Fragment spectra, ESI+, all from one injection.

spec = Spectrum(spectrum="F1", precursor=167.1068, precursor_charge="1+", ions=[(79.054, 21, "C6H7+ loss of C4H8O2"), (81.070, 23, "C6H9+ loss of C4H6O2"), (84.960, 23), (85.065, 64, "C5H9O+ loss of C5H6O"), (91.054, 16, "C7H7+ loss of C3H8O2"), (93.070, 27, "C7H9+ loss of C3H6O2"), (95.086, 11, "C7H11+ loss of C3H4O2"), (97.065, 11, "C6H9O+ loss of C4H6O"), (105.070, 9, "C8H9+ loss of C2H6O2"), (107.086, 91, "C8H11+ loss of C2H4O2"), (109.065, 100, "C7H9O+ loss of C3H6O"), (121.065, 12, "C8H9O+ loss of C2H6O"), (121.101, 38), (123.080, 29), (125.060, 13, "C7H9O2+ loss of C3H6"), (125.096, 20, "C8H13O+ loss of C2H2O"), (131.085, 47, "C10H11+ loss of 2 H2O"), (139.075, 23, "C8H11O2+ loss of C2H4"), (139.112, 7, "C9H15O+ loss of CO"), (149.060, 8), (149.096, 68, "C10H13O+ loss of H2O"), (167.107, 63, "C10H15O2+ (precursor)")])
Interpretation: Ion formula C10H15O2+; adduct and structure open. (p = 1.00). Retention 260 s.

spec = Spectrum(spectrum="F2", precursor=153.0912, precursor_charge="1+", ions=[(91.054, 8, "C7H7+ loss of C2H6O2"), (93.070, 65, "C7H9+ loss of C2H4O2"), (95.049, 6, "C6H7O+ loss of C3H6O"), (107.086, 4, "C8H11+ loss of CH2O2"), (111.044, 13, "C6H7O2+ loss of C3H6"), (111.080, 100, "C7H11O+ loss of C2H2O"), (125.060, 9, "C7H9O2+ loss of C2H4"), (153.091, 11, "C9H13O2+ (precursor)")])
Interpretation: Ion formula C9H13O2+; adduct and structure open. (p = 1.00). Retention 260 s.

spec = Spectrum(spectrum="F3", precursor=290.1601, precursor_charge="1+", ions=[(99.044, 5, "C5H7O2+"), (101.060, 13, "C5H9O2+"), (109.065, 6, "C7H9O+"), (125.060, 5, "C7H9O2+"), (125.096, 5, "C8H13O+"), (127.075, 5, "C7H11O2+"), (129.055, 10, "C6H9O3+"), (135.080, 5), (149.096, 8, "C10H13O+"), (153.091, 7, "C9H13O2+"), (167.107, 15, "C10H15O2+"), (173.096, 5, "C12H13O+"), (177.091, 16, "C11H13O2+"), (191.107, 17, "C12H15O2+ loss of CH9NO4"), (193.122, 4, "C12H17O2+ loss of CH7NO4"), (195.102, 60, "C11H15O3+ loss of C2H9NO3"), (203.059, 4), (209.117, 8, "C12H17O3+ loss of CH7NO3"), (219.102, 13, "C13H15O3+ loss of H9NO3"), (237.112, 100, "C13H17O4+ loss of 2 H2O + NH3"), (255.123, 70, "C13H19O5+ loss of H2O + NH3"), (273.133, 25, "C13H21O6+ loss of NH3")])
Interpretation: Likely formula C13H20O6 ([M+NH4]+, ion C13H24NO6+). (p = 0.99). Retention 261 s.

spec = Spectrum(spectrum="F4", precursor=183.1017, precursor_charge="1+", ions=[(81.070, 5, "C6H9+"), (93.070, 7, "C7H9+ loss of C3H6O3"), (95.085, 39, "C7H11+ loss of C3H4O3"), (105.070, 5, "C8H9+ loss of C2H6O3"), (113.060, 4, "C6H9O2+ loss of C4H6O"), (119.086, 19, "C9H11+ loss of CH2O2 + H2O"), (121.101, 16), (123.080, 100), (125.060, 7, "C7H9O2+ loss of C3H6O"), (137.096, 7, "C9H13O+ loss of CH2O2"), (147.080, 25, "C10H11O+ loss of 2 H2O"), (165.091, 31, "C10H13O2+ loss of H2O"), (183.104, 5)])
Interpretation: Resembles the [M+H]+ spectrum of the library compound (COc1ccc(OC)c(CCN)c1, m/z 182.1176); the precursor differs by +O -HN. Formula C10H14O3, [M+H]+. Treat the relationship as a lead only. Retention 261 s.

spec = Spectrum(spectrum="F5", precursor=267.1594, precursor_charge="1+", ions=[(99.044, 44, "C5H7O2+"), (107.086, 29, "C8H11+"), (109.065, 35, "C7H9O+"), (123.080, 32), (127.075, 24, "C7H11O2+"), (135.080, 44), (145.101, 31, "C11H13+"), (147.117, 29, "C11H15+"), (149.096, 29, "C10H13O+"), (167.107, 26, "C10H15O2+"), (171.117, 42, "C13H15+ loss of C2H8O4"), (173.096, 26, "C12H13O+ loss of C3H10O3"), (179.107, 26, "C11H15O2+ loss of C4H8O2"), (185.132, 27, "C14H17+ loss of CH6O4"), (189.127, 71, "C13H17O+ loss of C2H6O3"), (191.107, 47, "C12H15O2+ loss of C3H8O2"), (203.143, 37, "C14H19O+ loss of CH2O2 + H2O"), (207.138, 36, "C13H19O2+ loss of C2H4O2"), (213.127, 24, "C15H17O+ loss of 3 H2O"), (231.138, 92, "C15H19O2+ loss of 2 H2O"), (249.148, 100, "C15H21O3+ loss of H2O"), (267.158, 41, "C15H23O4+ (precursor)")])
Interpretation: Ion formula C15H23O4+; adduct and structure open. (p = 1.00). Retention 262 s.

spec = Spectrum(spectrum="F6", precursor=188.1282, precursor_charge="1+", ions=[(83.086, 18, "C6H11+"), (93.070, 14, "C7H9+ loss of C2H9NO3"), (96.044, 5), (107.086, 12, "C8H11+ loss of CH7NO3"), (111.080, 91, "C7H11O+ loss of C2H7NO2"), (112.076, 5), (125.096, 100, "C8H13O+ loss of CH5NO2"), (153.091, 52, "C9H13O2+ loss of H2O + NH3"), (156.065, 9), (171.102, 16, "C9H15O3+ loss of NH3")])
Interpretation: Ion formula C9H18NO3+; adduct and structure open. Class: Lactones. (p = 1.00). Retention 264 s.

spec = Spectrum(spectrum="F7", precursor=251.1645, precursor_charge="1+", ions=[(81.070, 9, "C6H9+"), (85.065, 22, "C5H9O+"), (93.070, 61, "C7H9+"), (95.086, 9, "C7H11+"), (99.044, 19, "C5H7O2+"), (105.070, 17, "C8H9+"), (107.086, 17, "C8H11+"), (109.065, 18, "C7H9O+"), (111.080, 44, "C7H11O+"), (117.091, 10, "C6H13O2+"), (123.080, 32), (125.096, 18, "C8H13O+"), (133.101, 58), (135.080, 15), (149.096, 9, "C10H13O+"), (151.112, 41, "C10H15O+"), (157.101, 9, "C12H13+ loss of C3H10O3"), (169.122, 100, "C10H17O2+ loss of C5H6O"), (175.112, 22, "C12H15O+ loss of C3H8O2"), (193.122, 10, "C12H17O2+ loss of C3H6O"), (233.153, 17, "C15H21O2+ loss of H2O"), (251.165, 26, "C15H23O3+ (precursor)")])
Interpretation: Ion formula C15H23O3+; adduct and structure open. (p = 1.00). Retention 265 s.

spec = Spectrum(spectrum="F8", precursor=283.1543, precursor_charge="1+", ions=[(85.065, 34, "C5H9O+"), (93.070, 66, "C7H9+"), (95.049, 61, "C6H7O+"), (99.044, 100, "C5H7O2+"), (107.086, 31, "C8H11+"), (109.065, 54, "C7H9O+"), (111.080, 26, "C7H11O+"), (123.080, 53), (125.096, 91, "C8H13O+"), (133.101, 64), (137.096, 26, "C9H13O+"), (151.112, 44, "C10H15O+"), (159.117, 27, "C12H15+"), (161.096, 32, "C11H13O+"), (165.091, 30, "C10H13O2+"), (189.091, 32, "C12H13O2+ loss of C3H10O3"), (205.122, 38, "C13H17O2+ loss of C2H6O3"), (207.102, 43, "C12H15O3+ loss of C3H8O2"), (225.112, 89, "C12H17O4+ loss of C3H6O"), (247.133, 56, "C15H19O3+ loss of 2 H2O"), (265.143, 83, "C15H21O4+ loss of H2O"), (283.153, 70, "C15H23O5+ (precursor)")])
Interpretation: Ion formula C15H23O5+; adduct and structure open. (p = 1.00). Retention 266 s.

spec = Spectrum(spectrum="F9", precursor=183.1017, precursor_charge="1+", ions=[(81.070, 10, "C6H9+"), (85.029, 11, "C4H5O2+ loss of C6H10O"), (93.070, 27, "C7H9+ loss of C3H6O3"), (95.049, 18, "C6H7O+ loss of C4H8O2"), (95.086, 51, "C7H11+ loss of C3H4O3"), (97.065, 17, "C6H9O+ loss of C4H6O2"), (99.044, 16, "C5H7O2+ loss of C5H8O"), (105.070, 14, "C8H9+ loss of C2H6O3"), (107.049, 24, "C7H7O+ loss of C3H8O2"), (109.065, 13, "C7H9O+ loss of C3H6O2"), (109.101, 13, "C8H13+ loss of C2H2O3"), (111.080, 21, "C7H11O+ loss of C3H4O2"), (119.086, 33, "C9H11+ loss of CH2O2 + H2O"), (121.101, 8), (123.044, 6, "C7H7O2+ loss of C3H8O"), (123.080, 100), (125.060, 60, "C7H9O2+ loss of C3H6O"), (137.096, 32, "C9H13O+ loss of CH2O2"), (141.091, 6, "C8H13O2+ loss of C2H2O"), (147.080, 29, "C10H11O+ loss of 2 H2O"), (165.091, 53, "C10H13O2+ loss of H2O"), (183.102, 23, "C10H15O3+ (precursor)")])
Interpretation: Ion formula C10H15O3+; adduct and structure open. (p = 1.00). Retention 267 s.

spec = Spectrum(spectrum="F10", precursor=251.1857, precursor_charge="1+", ions=[(81.070, 6, "C6H9+"), (85.065, 12, "C5H9O+"), (93.070, 37, "C7H9+"), (95.086, 5, "C7H11+"), (99.044, 11, "C5H7O2+"), (99.080, 7, "C6H11O+"), (105.070, 9, "C8H9+"), (107.086, 9, "C8H11+"), (109.065, 8, "C7H9O+"), (111.080, 43, "C7H11O+"), (117.091, 84, "C6H13O2+"), (123.080, 17), (125.096, 13, "C8H13O+"), (133.101, 35), (135.080, 12), (151.112, 24, "C10H15O+"), (157.101, 5), (169.122, 100, "C10H17O2+ loss of C2H10O3"), (175.112, 10), (175.133, 11, "C9H19O3+ loss of C3H8O2"), (233.153, 7), (251.185, 11, "C12H27O5+ (precursor)")])
Interpretation: Likely formula C12H26O5 ([M+H]+, ion C12H27O5+). (p = 0.99). Retention 269 s.

spec = Spectrum(spectrum="F11", precursor=207.1593, precursor_charge="1+", ions=[(81.070, 12, "C6H9+"), (91.054, 9, "C7H7+"), (93.070, 10, "C7H9+"), (95.049, 12, "C6H7O+"), (99.081, 10, "C6H11O+"), (105.070, 16, "C8H9+"), (109.065, 11, "C7H9O+ loss of C3H14O3"), (117.091, 63, "C6H13O2+ loss of C4H10O2"), (119.086, 19, "C9H11+ loss of CH12O4"), (123.080, 13), (131.107, 100, "C7H15O2+ loss of C3H8O2"), (133.101, 14), (137.096, 8, "C9H13O+ loss of CH10O3"), (147.080, 24), (147.117, 17), (149.096, 17), (161.096, 20), (165.091, 13), (175.042, 10), (189.091, 15), (189.127, 10), (190.086, 9)])
Interpretation: Likely formula C10H22O4 ([M+H]+, ion C10H23O4+). Class: Organooxygen compounds. (p = 0.97). Retention 270 s.

spec = Spectrum(spectrum="F12", precursor=251.1645, precursor_charge="1+", ions=[(85.065, 20, "C5H9O+"), (93.070, 63, "C7H9+"), (95.086, 10, "C7H11+"), (99.044, 22, "C5H7O2+"), (99.080, 9, "C6H11O+"), (105.070, 18, "C8H9+"), (107.086, 18, "C8H11+"), (109.065, 19, "C7H9O+"), (111.080, 42, "C7H11O+"), (117.091, 62, "C6H13O2+"), (123.080, 31), (125.096, 25, "C8H13O+"), (133.101, 62), (135.080, 17), (149.096, 11, "C10H13O+"), (151.112, 39, "C10H15O+"), (157.101, 10, "C12H13+ loss of C3H10O3"), (169.122, 100, "C10H17O2+ loss of C5H6O"), (175.112, 25, "C12H15O+ loss of C3H8O2"), (215.143, 10, "C15H19O+ loss of 2 H2O"), (233.154, 18, "C15H21O2+ loss of H2O"), (251.165, 20, "C15H23O3+ (precursor)")])
Interpretation: Ion formula C15H23O3+; adduct and structure open. (p = 1.00). Retention 271 s.

spec = Spectrum(spectrum="F13", precursor=167.1069, precursor_charge="1+", ions=[(79.054, 8, "C6H7+ loss of C4H8O2"), (81.070, 12, "C6H9+ loss of C4H6O2"), (93.070, 11, "C7H9+ loss of C3H6O2"), (97.065, 6, "C6H9O+ loss of C4H6O"), (105.070, 6, "C8H9+ loss of C2H6O2"), (107.085, 89, "C8H11+ loss of C2H4O2"), (109.065, 30, "C7H9O+ loss of C3H6O"), (121.101, 25), (127.075, 6, "C7H11O2+ loss of C3H4"), (131.085, 6, "C10H11+ loss of 2 H2O"), (149.096, 100, "C10H13O+ loss of H2O"), (167.107, 70, "C10H15O2+ (precursor)")])
Interpretation: Ion formula C10H15O2+; adduct and structure open. (p = 1.00). Retention 271 s.

spec = Spectrum(spectrum="F14", precursor=283.1544, precursor_charge="1+", ions=[(93.070, 32, "C7H9+"), (95.049, 51, "C6H7O+"), (99.044, 100, "C5H7O2+"), (109.065, 41, "C7H9O+"), (119.086, 25, "C9H11+"), (123.044, 25, "C7H7O2+"), (123.080, 38), (125.096, 53, "C8H13O+"), (133.101, 27), (137.096, 25, "C9H13O+"), (147.080, 32, "C10H11O+"), (159.117, 24, "C12H15+"), (161.096, 23, "C11H13O+"), (165.091, 42, "C10H13O2+"), (183.102, 31, "C10H15O3+"), (189.091, 32, "C12H13O2+ loss of C3H10O3"), (205.122, 31, "C13H17O2+ loss of C2H6O3"), (207.102, 39, "C12H15O3+ loss of C3H8O2"), (225.112, 58, "C12H17O4+ loss of C3H6O"), (247.133, 49, "C15H19O3+ loss of 2 H2O"), (265.143, 51, "C15H21O4+ loss of H2O"), (283.153, 41, "C15H23O5+ (precursor)")])
Interpretation: Ion formula C15H23O5+; adduct and structure open. (p = 1.00). Retention 272 s.

spec = Spectrum(spectrum="F15", precursor=341.1942, precursor_charge="1+", ions=[(95.049, 6, "C6H7O+"), (99.044, 7, "C5H7O2+"), (107.086, 4, "C8H11+"), (109.065, 7, "C7H9O+"), (111.081, 5, "C7H11O+"), (119.086, 5, "C9H11+"), (123.080, 5), (133.101, 4), (135.080, 4), (165.091, 5, "C10H13O2+"), (175.112, 4, "C12H15O+"), (189.091, 4), (197.079, 12, "C8H14NaO4+"), (203.107, 6, "C13H15O2+"), (231.101, 5), (253.142, 8, "C12H22NaO4+ loss of C4H8O2"), (277.108, 5), (305.138, 6), (309.168, 17, "C15H26NaO5+ loss of CH4O"), (323.148, 7), (323.184, 16, "C16H28NaO5+ loss of H2O"), (341.194, 100, "C16H30NaO6+ (precursor)")])
Interpretation: Likely formula C16H30O6 ([M+Na]+, ion C16H30NaO6+). (p = 0.98). Retention 272 s.

spec = Spectrum(spectrum="F16", precursor=183.1018, precursor_charge="1+", ions=[(81.070, 12, "C6H9+"), (93.070, 13, "C7H9+ loss of C3H6O3"), (95.049, 60, "C6H7O+ loss of C4H8O2"), (95.086, 36, "C7H11+ loss of C3H4O3"), (97.065, 13, "C6H9O+ loss of C4H6O2"), (99.044, 17, "C5H7O2+ loss of C5H8O"), (105.070, 11, "C8H9+ loss of C2H6O3"), (107.086, 10, "C8H11+ loss of C2H4O3"), (109.065, 26, "C7H9O+ loss of C3H6O2"), (109.101, 11, "C8H13+ loss of C2H2O3"), (111.044, 16, "C6H7O2+ loss of C4H8O"), (119.086, 17, "C9H11+ loss of CH2O2 + H2O"), (123.044, 69, "C7H7O2+ loss of C3H8O"), (123.080, 100), (125.060, 40, "C7H9O2+ loss of C3H6O"), (137.096, 33, "C9H13O+ loss of CH2O2"), (140.047, 18, "C7H8O3+•"), (147.080, 19, "C10H11O+ loss of 2 H2O"), (151.075, 20, "C9H11O2+ loss of CH4O"), (155.070, 23, "C8H11O3+ loss of C2H4"), (165.091, 44, "C10H13O2+ loss of H2O"), (183.102, 29, "C10H15O3+ (precursor)")])
Interpretation: Ion formula C10H15O3+; adduct and structure open. (p = 1.00) Possibly an in-source product of F14. Retention 273 s.

spec = Spectrum(spectrum="F17", precursor=255.1231, precursor_charge="1+", ions=[(99.044, 45, "C5H7O2+"), (109.065, 33, "C7H9O+"), (111.044, 19, "C6H7O2+"), (123.080, 46), (135.080, 16), (137.096, 21, "C9H13O+"), (139.112, 51, "C9H15O+"), (149.096, 44, "C10H13O+"), (151.075, 26, "C9H11O2+"), (155.107, 16, "C9H15O2+"), (159.081, 35, "C11H11O+ loss of C2H8O4"), (161.060, 19, "C10H9O2+ loss of C3H10O3"), (167.107, 25, "C10H15O2+ loss of C3H4O3"), (173.096, 36, "C12H13O+ loss of CH6O4"), (177.091, 55, "C11H13O2+ loss of C2H6O3"), (191.107, 100, "C12H15O2+ loss of CH2O2 + H2O"), (201.091, 54, "C13H13O2+ loss of 3 H2O"), (209.117, 37, "C12H17O3+ loss of CH2O2"), (219.102, 67, "C13H15O3+ loss of 2 H2O"), (237.112, 42, "C13H17O4+ loss of H2O"), (237.149, 28), (255.122, 36, "C13H19O5+ (precursor)")])
Interpretation: Likely formula C13H18O5 ([M+H]+, ion C13H19O5+). (p = 0.90). Retention 274 s.

spec = Spectrum(spectrum="F18", precursor=286.2017, precursor_charge="1+", ions=[(95.049, 14, "C6H7O+"), (98.060, 6, "C5H8NO+"), (99.044, 6, "C5H7O2+"), (109.065, 5, "C7H9O+"), (115.075, 95, "C6H11O2+"), (123.080, 5), (140.107, 8, "C8H14NO+"), (153.091, 4, "C9H13O2+"), (168.102, 12, "C9H14NO2+"), (187.112, 5, "C13H15O+ loss of C2H13NO3"), (191.107, 6, "C12H15O2+ loss of C3H13NO2"), (193.086, 6), (205.122, 5, "C13H17O2+ loss of C2H11NO2"), (211.097, 7), (218.139, 100, "C10H20NO4+ loss of C5H8"), (233.117, 9), (251.128, 14), (269.138, 6), (286.202, 57, "C15H28NO4+ (precursor)")])
Interpretation: Best ion formula, uncertain: C15H28NO4+. (p = 0.77). Retention 274 s.

spec = Spectrum(spectrum="F19", precursor=249.1489, precursor_charge="1+", ions=[(95.049, 12, "C6H7O+"), (97.065, 25, "C6H9O+"), (99.044, 20, "C5H7O2+"), (105.070, 11, "C8H9+"), (107.086, 28, "C8H11+"), (109.065, 43, "C7H9O+"), (115.075, 52, "C6H11O2+"), (121.065, 12, "C8H9O+"), (123.080, 14), (131.086, 20, "C10H11+"), (145.101, 13, "C11H13+"), (149.096, 100, "C10H13O+"), (161.096, 12, "C11H13O+ loss of C4H8O2"), (171.117, 14, "C13H15+ loss of C2H6O3"), (173.096, 13, "C12H13O+ loss of C3H8O2"), (189.090, 11, "C12H13O2+ loss of C3H8O"), (189.127, 40, "C13H17O+ loss of C2H4O2"), (191.068, 15), (191.107, 14, "C12H15O2+ loss of C3H6O"), (213.127, 16, "C15H17O+ loss of 2 H2O"), (231.137, 32, "C15H19O2+ loss of H2O"), (249.150, 21, "C15H21O3+ (precursor)")])
Interpretation: Ion formula C15H21O3+; adduct and structure open. (p = 1.00). Retention 275 s.

spec = Spectrum(spectrum="F20", precursor=267.1594, precursor_charge="1+", ions=[(93.070, 40, "C7H9+"), (95.049, 35, "C6H7O+"), (99.044, 81, "C5H7O2+"), (105.070, 33, "C8H9+"), (107.086, 49, "C8H11+"), (109.065, 78, "C7H9O+"), (121.065, 32, "C8H9O+"), (121.101, 39), (123.081, 53), (131.086, 33, "C10H11+"), (139.076, 32, "C8H11O2+"), (145.101, 35, "C11H13+"), (149.096, 100, "C10H13O+"), (161.096, 39, "C11H13O+"), (167.107, 51, "C10H15O2+"), (171.117, 32, "C13H15+ loss of C2H8O4"), (173.096, 32, "C12H13O+ loss of C3H10O3"), (189.128, 55, "C13H17O+ loss of C2H6O3"), (191.107, 62, "C12H15O2+ loss of C3H8O2"), (231.138, 69, "C15H19O2+ loss of 2 H2O"), (249.149, 62, "C15H21O3+ loss of H2O"), (267.160, 60, "C15H23O4+ (precursor)")])
Interpretation: Ion formula C15H23O4+; adduct and structure open. (p = 1.00). Retention 276 s.

spec = Spectrum(spectrum="F21", precursor=251.1645, precursor_charge="1+", ions=[(93.070, 7, "C7H9+"), (99.081, 6, "C6H11O+"), (111.081, 8, "C7H11O+"), (117.091, 100, "C6H13O2+"), (123.081, 6), (125.096, 5, "C8H13O+"), (133.101, 8), (151.112, 5, "C10H15O+"), (169.122, 20, "C10H17O2+ loss of C5H6O"), (175.112, 4, "C12H15O+ loss of C3H8O2"), (175.133, 12, "C9H19O3+ loss of C6H4"), (193.084, 13)])
Interpretation: Ion formula C15H23O3+; adduct and structure open. (p = 1.00). Retention 277 s.

spec = Spectrum(spectrum="F22", precursor=199.0967, precursor_charge="1+", ions=[(97.065, 4, "C6H9O+"), (111.044, 10, "C6H7O2+ loss of C4H8O2"), (111.081, 11, "C7H11O+ loss of C3H4O3"), (123.081, 4), (125.060, 34, "C7H9O2+ loss of C3H6O2"), (139.039, 11, "C7H7O3+ loss of C3H8O"), (139.075, 38, "C8H11O2+ loss of C2H4O2"), (141.055, 100, "C7H9O3+ loss of C3H6O"), (153.091, 4, "C9H13O2+ loss of CH2O2"), (181.086, 5, "C10H13O3+ loss of H2O"), (199.097, 11, "C10H15O4+ (precursor)")])
Interpretation: Ion formula C10H15O4+; adduct and structure open. (p = 1.00). Retention 277 s.

spec = Spectrum(spectrum="F23", precursor=167.1069, precursor_charge="1+", ions=[(79.054, 13, "C6H7+ loss of C4H8O2"), (81.070, 9, "C6H9+ loss of C4H6O2"), (84.960, 4), (91.054, 4, "C7H7+ loss of C3H8O2"), (93.070, 15, "C7H9+ loss of C3H6O2"), (105.070, 11, "C8H9+ loss of C2H6O2"), (107.086, 100, "C8H11+ loss of C2H4O2"), (109.065, 30, "C7H9O+ loss of C3H6O"), (121.101, 32), (131.086, 7, "C10H11+ loss of 2 H2O"), (139.112, 5, "C9H15O+ loss of CO"), (149.096, 47, "C10H13O+ loss of H2O"), (167.107, 33, "C10H15O2+ (precursor)")])
Interpretation: Ion formula C10H15O2+; adduct and structure open. May be an in-source fragment. (p = 1.00). Retention 277 s.

spec = Spectrum(spectrum="F24", precursor=283.1543, precursor_charge="1+", ions=[(93.070, 21, "C7H9+"), (95.049, 33, "C6H7O+"), (99.044, 100, "C5H7O2+"), (109.065, 30, "C7H9O+"), (123.080, 39), (125.096, 26, "C8H13O+"), (137.096, 16, "C9H13O+"), (141.091, 16, "C8H13O2+"), (147.081, 21, "C10H11O+"), (155.070, 18, "C8H11O3+"), (159.117, 15, "C12H15+"), (165.091, 33, "C10H13O2+"), (183.102, 30, "C10H15O3+"), (187.112, 19, "C13H15O+ loss of C2H8O4"), (189.091, 15, "C12H13O2+ loss of C3H10O3"), (205.122, 32, "C13H17O2+ loss of C2H6O3"), (207.102, 23, "C12H15O3+ loss of C3H8O2"), (219.138, 16, "C14H19O2+ loss of CH2O2 + H2O"), (225.112, 52, "C12H17O4+ loss of C3H6O"), (247.133, 42, "C15H19O3+ loss of 2 H2O"), (265.144, 88, "C15H21O4+ loss of H2O"), (283.153, 32, "C15H23O5+ (precursor)")])
Interpretation: Ion formula C15H23O5+; adduct and structure open. This ion alone may not settle the call. (p = 0.98). Retention 278 s.

spec = Spectrum(spectrum="F25", precursor=211.1331, precursor_charge="1+", ions=[(97.065, 6, "C6H9O+"), (99.044, 6, "C5H7O2+"), (107.086, 11, "C8H11+"), (109.065, 16, "C7H9O+"), (109.101, 7, "C8H13+"), (111.044, 20, "C6H7O2+"), (119.086, 20, "C9H11+ loss of C3H8O3"), (121.101, 5), (123.080, 26), (123.117, 13, "C9H15+ loss of C3H4O3"), (127.075, 13, "C7H11O2+ loss of C5H8O"), (133.101, 7), (147.117, 34, "C11H15+ loss of CH2O2 + H2O"), (151.076, 18, "C9H11O2+ loss of C3H8O"), (151.112, 100, "C10H15O+ loss of C2H4O2"), (165.091, 5, "C10H13O2+ loss of C2H6O"), (165.127, 8, "C11H17O+ loss of CH2O2"), (169.086, 69, "C9H13O3+ loss of C3H6"), (175.112, 14, "C12H15O+ loss of 2 H2O"), (193.086, 6), (193.122, 18, "C12H17O2+ loss of H2O"), (211.132, 8, "C12H19O3+ (precursor)")])
Interpretation: Ion formula C12H19O3+; adduct and structure open. (p = 1.00). Retention 279 s.

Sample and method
Source given for the study: environmental samples
Mass spectrometer: Q Exactive
Preparation in this study: DOM solid-phase extracted on PPL cartridges, eluted with methanol; LC-MS on Q Exactive.
Sample metadata: extract: PPL solid-phase extraction, methanol; material: seawater dissolved organic matter (PPL extract); setting: water depth 2 m
Data set: DOM - Patagonia Fjord
